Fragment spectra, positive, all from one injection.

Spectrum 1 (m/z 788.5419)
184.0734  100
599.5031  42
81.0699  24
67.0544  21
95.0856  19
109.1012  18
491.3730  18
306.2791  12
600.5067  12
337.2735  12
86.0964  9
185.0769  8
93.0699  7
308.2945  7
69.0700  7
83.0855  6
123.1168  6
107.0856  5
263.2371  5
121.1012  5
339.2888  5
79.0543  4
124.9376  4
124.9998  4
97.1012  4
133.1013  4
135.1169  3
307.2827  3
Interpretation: Composition C42H79NO10P+; not identified further. Class: Glycerophospholipids. Estimated probability 0.92. tR 12.0 min.
Assigned peaks: 67.0544: C5H7+; 69.0700: C5H9+; 79.0543: C6H7+; 81.0699: C6H9+; 83.0855: C6H11+; 93.0699: C7H9+; 95.0856: C7H11+; 107.0856: C8H11+; 109.1012: C8H13+; 121.1012: C9H13+; 123.1168: C9H15+; 184.0734: C5H15NO4P+; 263.2371: C18H31O+; 306.2791: C20H36NO+; 308.2945: C20H38NO+; 337.2735: C21H37O3+; 339.2888: C21H39O3+; 491.3730: C30H51O5+; 599.5031: C39H67O4+

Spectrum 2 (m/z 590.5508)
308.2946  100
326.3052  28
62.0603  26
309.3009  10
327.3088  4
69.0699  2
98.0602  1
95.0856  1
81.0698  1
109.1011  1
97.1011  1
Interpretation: Likely formula C38H71NO3 ([M+H]+, ion C38H72NO3+). Class: Fatty Acyls. Estimated probability 0.94. tR 12.1 min.
Assigned peaks: 62.0603: C2H8NO+; 308.2946: C20H38NO+; 326.3052: C20H40NO2+
Structure candidates for C38H71NO3 [M+H]+, most likely first: 2-[(9Z)-octadecenoylamino]ethyl (9Z)-octadecenoate, CCCCCCCCC=CCCCCCCCC(=O)NCCOC(=O)CCCCCCCC=CCCCCCCCC: 48%; N-(2-hydroxyethyl)-N-[(Z)-octadec-9-enoyl]octadec-9-enamide, CCCCCCCCC=CCCCCCCCC(=O)N(CCO)C(=O)CCCCCCCC=CCCCCCCCC: 17%; none of these: 35%

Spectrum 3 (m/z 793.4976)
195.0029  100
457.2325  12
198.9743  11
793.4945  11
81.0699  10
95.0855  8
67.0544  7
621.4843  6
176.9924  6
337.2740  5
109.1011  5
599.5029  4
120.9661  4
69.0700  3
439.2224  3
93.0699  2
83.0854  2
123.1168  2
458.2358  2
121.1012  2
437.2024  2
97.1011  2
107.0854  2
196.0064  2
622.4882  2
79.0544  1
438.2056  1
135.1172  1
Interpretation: C42H75NaO10P+ fits the precursor and fragments; [M+Na]+ of C42H75O10P. Structure not assigned. tR 12.1 min.
Assigned peaks: 67.0544: C5H7+; 81.0699: C6H9+; 95.0855: C7H11+; 109.1011: C8H13+; 176.9924: C3H7NaO5P+; 195.0029: C3H9NaO6P+; 337.2740: C21H37O3+; 457.2325: C21H39NaO7P+; 793.4945: precursor

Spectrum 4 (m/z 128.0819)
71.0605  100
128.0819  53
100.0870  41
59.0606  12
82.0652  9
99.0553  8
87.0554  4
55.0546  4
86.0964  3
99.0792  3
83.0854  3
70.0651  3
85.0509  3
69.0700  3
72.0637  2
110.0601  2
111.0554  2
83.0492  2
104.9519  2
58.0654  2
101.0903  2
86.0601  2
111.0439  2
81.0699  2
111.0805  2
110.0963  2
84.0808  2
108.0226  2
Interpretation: Likely formula C5H9N3O ([M+H]+, ion C5H10N3O+). Estimated probability 0.98. tR 12.1 min.
Assigned peaks: 59.0606: C2H7N2+ loss of C3H3NO; 71.0605: C3H7N2+ loss of C2H3NO; 99.0553: C4H7N2O+ loss of CH3N; 100.0870: C4H10N3+ loss of CO; 128.0819: precursor

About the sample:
Sample origin: Alternaria
Instrument: Q Exactive
Extract: ethyl acetate
Method: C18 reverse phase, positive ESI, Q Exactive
Time: 3 weeks
Material: fungal culture extract
Data set: Chemical and Genetic Fungal Diversity
Keywords: LCMS, ALTERNARIA
